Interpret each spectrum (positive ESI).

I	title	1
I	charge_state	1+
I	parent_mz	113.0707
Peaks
55.0183	1
55.0547	1
59.0608	15 "C2H7N2+ (C3H2O lost)"
60.0446	1
69.0450	40 "C3H5N2+ (C2H4O lost)"
69.0702	1
70.0653	6 "C4H8N+ (HNCO lost)"
71.0606	2 "C3H7N2+ (C2H2O lost)"
71.0687	1
71.9296	2
72.0447	2 "C3H6NO+ (C2H3N lost)"
72.0810	5
72.9374	11
83.0604	9 "C4H7N2+ (CH2O lost)"
90.9477	2
94.0651	1
95.0600	1
96.0443	2
96.0808	5
113.0708	100 "precursor"
Assignment: C5H9N2O+; most likely C5H8N2O as [M+H]+. No structure assigned. Confidence 0.90. tR 11.8 min.
Chance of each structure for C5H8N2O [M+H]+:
OCCn1ccnc1: 18%
other: 82%

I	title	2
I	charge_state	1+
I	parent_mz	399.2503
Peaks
55.0546	36 "C4H7+"
57.0703	96 "C4H9+"
61.9746	5
83.0854	39 "C6H11+"
98.9840	14 "H4O4P+"
101.0960	35 "C6H13O+"
143.0100	12 "C2H8O5P+"
199.0727	100 "C6H16O5P+"
299.1617	25 "C12H28O6P+"
384.7062	7
Assignment: Tri(butoxyethyl)phosphate, CCCCOCCOP(=O)(OCCOCCCC)OCCOCCCC; C18H39O7P, [M+H]+. No standard was run. Class: Organic phosphoric acids and derivatives. Confidence 0.97. tR 6.5 min.
Chance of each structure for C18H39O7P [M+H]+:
Tri(butoxyethyl)phosphate, CCCCOCCOP(=O)(OCCOCCCC)OCCOCCCC: 97%
other: 3%

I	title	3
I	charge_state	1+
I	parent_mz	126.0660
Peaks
57.9353	1
59.0607	5 "C2H7N2+ (C3HNO lost)"
69.0339	1 "C4H5O+ (CH3N3 lost)"
83.0604	3 "C4H7N2+ (HNCO lost)"
84.0443	3 "C4H6NO+ (CH2N2 lost)"
84.0555	7 "C3H6N3+ (C2H2O lost)"
84.0807	1
85.0396	4 "C3H5N2O+ (C2H3N lost)"
85.0510	3
85.0760	1
97.0759	3
107.0601	1
116.9717	1
126.0660	100 "precursor"
Assignment: Composition C5H8N3O+; not identified further. Confidence 1.00. tR 11.7 min.

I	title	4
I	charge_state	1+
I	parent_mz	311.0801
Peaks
65.0389	2 "C5H5+"
68.0497	8
79.0180	1
92.0493	5 "C6H6N+"
96.0441	1
108.0442	45 "C6H6NO+"
109.0477	1
110.0600	2 "C6H8NO+"
127.0501	3 "C5H7N2O2+"
154.0607	4 "C6H8N3O2+"
155.0688	6
156.0112	74 "C6H6NO2S+"
156.0767	100 "C6H10N3O2+"
157.0150	3
157.0804	3
173.0577	4
218.0229	12 "C6H8N3O4S+ (C6H7N lost)"
230.0791	3
236.0326	3
245.1028	18 "C12H13N4O2+ (H2O2S lost)"
311.0800	100 "precursor"
Assignment: Putatively Sulfadimethoxine (C12H14N4O4S, [M+H]+): COc1cc(NS(=O)(=O)c2ccc(N)cc2)nc(OC)n1 The isomer Sulfadoxine (COc1ncnc(NS(=O)(=O)c2ccc(N)cc2)c1OC) fits about as well. Class: Benzene and substituted derivatives. tR 3.6 min.

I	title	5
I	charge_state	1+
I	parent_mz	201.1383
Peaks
62.9485	1
111.9833	1
117.9596	1
172.0999	2 "C11H12N2+•"
173.1062	1
186.1143	3 "C12H14N2+•"
201.1381	100 "precursor"
Assignment: C13H17N2+; most likely C13H16N2 as [M+H]+. No structure assigned. Confidence 0.94. tR 8.9 min.
Chance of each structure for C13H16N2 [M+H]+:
8-ethyl-2,3-dimethylquinolin-5-amine, CCc1ccc(N)c2cc(C)c(C)nc12: 26%
6-methyl-4,7,8,9-tetrahydro-3H-pyrido[2,3-g]quinoline, CN1CCCc2cc3c(cc21)CCC=N3: 3%
other: 71%

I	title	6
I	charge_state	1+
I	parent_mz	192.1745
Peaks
133.0644	4
134.0964	1 "C9H12N+ (C4H10 lost)"
146.9738	2
148.1119	12 "C10H14N+ (C3H8 lost)"
148.9776	1
149.1155	1
169.9899	2
174.1276	1
192.1743	100 "precursor"
Assignment: Composition C13H22N+; not identified further. Confidence 1.00. tR 8.4 min.

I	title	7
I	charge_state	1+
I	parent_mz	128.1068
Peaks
55.9346	4
58.0654	3 "C3H8N+ (C4H6O lost)"
59.0608	6
59.9306	16
69.0701	31 "C5H9+ (C2H5NO lost)"
70.0654	24 "C4H8N+ (C3H6O lost)"
83.0493	3 "C5H7O+ (C2H7N lost)"
86.0599	3 "C4H8NO+ (C3H6 lost)"
86.9410	5
87.0188	18
87.9770	4
88.0756	19 "C4H10NO+ (C3H4 lost)"
104.9519	7
118.9674	13
128.1068	100 "precursor"
Assignment: Composition C7H14NO+; not identified further. Confidence 0.99. tR 9.1 min.
Chance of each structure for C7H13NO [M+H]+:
1-acetylpiperidine, CC(=O)N1CCCCC1: 13%
other: 87%

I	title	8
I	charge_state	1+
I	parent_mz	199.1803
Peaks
74.0965	100 "C4H12N+"
79.0758	5
83.0855	7 "C6H11+"
100.0756	43 "C5H10NO+ (C6H13N lost)"
117.9593	29
158.1543	8 "C9H20NO+ (C2H3N lost)"
199.1807	8 "precursor"
Assignment: C11H23N2O+; most likely C11H22N2O as [M+H]+. No structure assigned. Class: Organic carbonic acids and derivatives. Confidence 0.99. tR 9.5 min.
Chance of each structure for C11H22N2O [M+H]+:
3-cyclohexyl-1,1-diethylurea, CCN(CC)C(=O)NC1CCCCC1: 35%
other: 65%

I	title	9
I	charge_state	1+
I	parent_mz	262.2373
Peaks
56.0499	5 "C3H6N+"
58.0657	5 "C3H8N+"
64.9777	9
74.0601	6 "C3H8NO+"
88.0757	8 "C4H10NO+"
90.9766	10
122.0812	5 "C4H12NO3+"
214.2161	43 "C13H28NO+ (CH4O2 lost)"
221.1221	5
262.2370	100 "precursor"
Assignment: Composition C14H32NO3+; not identified further. Class: Organonitrogen compounds. Confidence 0.94. tR 4.4 min.
Chance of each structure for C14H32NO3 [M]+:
CCCCCCCCCC[N+](O)(CCO)CCO (in silico): 15%
other: 85%

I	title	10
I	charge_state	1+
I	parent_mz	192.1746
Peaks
65.0509	2
133.0648	4
146.9733	3
148.1121	15 "C10H14N+ (C3H8 lost)"
149.1162	2
192.1745	100 "precursor"
Assignment: Composition C13H22N+; not identified further. Confidence 1.00. tR 7.0 min.

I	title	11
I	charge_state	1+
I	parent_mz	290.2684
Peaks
56.0499	6 "C3H6N+"
57.0703	5 "C4H9+"
57.0728	1
58.0655	5 "C3H8N+"
60.0448	1
71.0859	2
74.0602	10 "C3H8NO+"
85.0672	1
88.0758	9 "C4H10NO+"
90.9762	1
96.8951	1
118.0860	4 "C5H12NO2+"
122.0812	8 "C4H12NO3+"
200.2407	1
242.2475	43 "C15H32NO+ (CH4O2 lost)"
243.2510	5
272.2585	1
290.2684	100 "precursor"
Assignment: Composition C16H36NO3+; not identified further. Class: Organonitrogen compounds. Confidence 0.99. tR 5.1 min.

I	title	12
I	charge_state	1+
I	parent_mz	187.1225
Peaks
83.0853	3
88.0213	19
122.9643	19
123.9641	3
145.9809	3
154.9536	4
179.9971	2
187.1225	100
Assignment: No annotation. tR 8.2 min.

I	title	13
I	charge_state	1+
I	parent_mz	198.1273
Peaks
74.0965	33
91.0541	100 "C7H7+"
115.9639	20
174.9849	19
198.1275	10 "precursor"
Assignment: Composition C14H16N+; not identified further. Class: Pyridines and derivatives. Confidence 1.00. tR 2.8 min.

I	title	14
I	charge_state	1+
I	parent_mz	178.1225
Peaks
58.0655	25 "C3H8N+"
91.0542	20 "C7H7+ (C4H9NO lost)"
117.8989	1
119.0490	57 "C8H7O+ (C3H9N lost)"
119.1165	1
120.0518	2
120.9581	1
132.9587	1
134.0960	4 "C9H12N+ (C2H4O lost)"
140.9510	1
155.9746	6
161.1106	1
178.1224	100 "precursor"
Assignment: Composition C11H16NO+; not identified further. Class: Benzene and substituted derivatives. Confidence 1.00. tR 0.3 min.
Chance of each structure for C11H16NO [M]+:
(3-formylphenyl)methyl-trimethylazanium, C[N+](C)(C)Cc1cccc(C=O)c1: 20%
(2-formylphenyl)methyl-trimethylazanium, C[N+](C)(C)Cc1ccccc1C=O: 20%
trimethyl(phenacyl)azanium, C[N+](C)(C)CC(=O)c1ccccc1: 16%
(4-formylphenyl)methyl-trimethylazanium, C[N+](C)(C)Cc1ccc(C=O)cc1: 4%
other: 40%

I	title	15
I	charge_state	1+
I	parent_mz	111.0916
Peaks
69.0449	2 "C3H5N2+ (C3H6 lost)"
70.0653	19 "C4H8N+ (C2H3N lost)"
71.0686	1
83.0603	1 "C4H7N2+ (C2H4 lost)"
93.0445	1
94.0650	1
111.0915	100 "precursor"
Assignment: Composition C6H11N2+; not identified further. Confidence 1.00. tR 11.8 min.

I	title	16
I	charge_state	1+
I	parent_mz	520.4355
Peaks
57.0702	18 "C4H9+"
71.0859	7 "C5H11+"
91.9238	5
110.0118	6
132.8275	5
149.0597	11 "C9H9O2+"
177.0544	100 "C10H9O3+"
278.3033	5
321.2144	5
460.6866	6
Assignment: C32H58NO4+; most likely C32H54O4 as [M+NH4]+. No structure assigned. Confidence 0.97. tR 10.0 min.

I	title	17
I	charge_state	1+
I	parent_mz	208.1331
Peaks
58.0654	3
60.0812	4 "C3H10N+"
84.9595	29
102.9698	6
107.0492	6 "C7H7O+"
125.9861	4
143.9964	4
149.0596	100 "C9H9O2+ (C3H9N lost)"
208.1328	60 "precursor"
Assignment: Composition C12H18NO2+; not identified further. Confidence 1.00. tR 0.3 min.

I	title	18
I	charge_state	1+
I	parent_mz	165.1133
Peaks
59.0608	1
66.0341	5 "C4H4N+ (C4H9N3 lost)"
67.0293	1
82.0652	1
83.0604	73 "C4H7N2+ (C4H6N2 lost)"
84.0635	1
107.0602	8 "C6H7N2+ (C2H6N2 lost)"
109.0760	1
115.9641	1
121.0883	2
123.0915	7 "C7H11N2+ (CH2N2 lost)"
124.0868	38 "C6H10N3+ (C2H3N lost)"
125.0709	4
125.0820	12 "C5H9N4+ (C3H4 lost)"
137.1072	1
142.9667	8
147.0915	7
148.0867	69 "C8H10N3+ (NH3 lost)"
149.0819	3 "C7H9N4+ (CH4 lost)"
149.0927	3
165.1133	100 "precursor"
Assignment: Composition C8H13N4+; not identified further. Confidence 1.00. tR 11.8 min.

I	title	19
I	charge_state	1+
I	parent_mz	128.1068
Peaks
55.9348	5
59.9305	5
69.0701	21 "C5H9+ (C2H5NO lost)"
70.0653	34 "C4H8N+ (C3H6O lost)"
85.0067	17
87.0188	6
88.0758	5 "C4H10NO+ (C3H4 lost)"
96.8878	4
104.9512	5
128.1068	100 "precursor"
Assignment: Composition C7H14NO+; not identified further. Confidence 0.96. tR 7.9 min.

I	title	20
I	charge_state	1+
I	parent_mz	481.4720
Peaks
198.1862	6
225.2330	35 "C14H29N2+"
226.2169	94 "C14H28NO+"
234.7440	8
243.2424	11 "C14H31N2O+"
281.2950	26 "C18H37N2+"
282.2781	100 "C18H36NO+"
283.2811	8
299.3055	13 "C18H39N2O+"
348.1138	6
441.3011	7
Assignment: C30H61N2O2+; most likely C30H60N2O2 as [M+H]+. No structure assigned. Confidence 0.96. tR 9.7 min.
Chance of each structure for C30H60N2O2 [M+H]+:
CCCCCCCCCCCCCCCC(=O)NCCNC(=O)CCCCCCCCCCC (in silico): 18%
other: 82%

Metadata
Mass spectrometer: Q Exactive
Sample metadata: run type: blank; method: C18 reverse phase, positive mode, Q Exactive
Data set: CMI - SEED - Cecum Metabolomics
MassIVE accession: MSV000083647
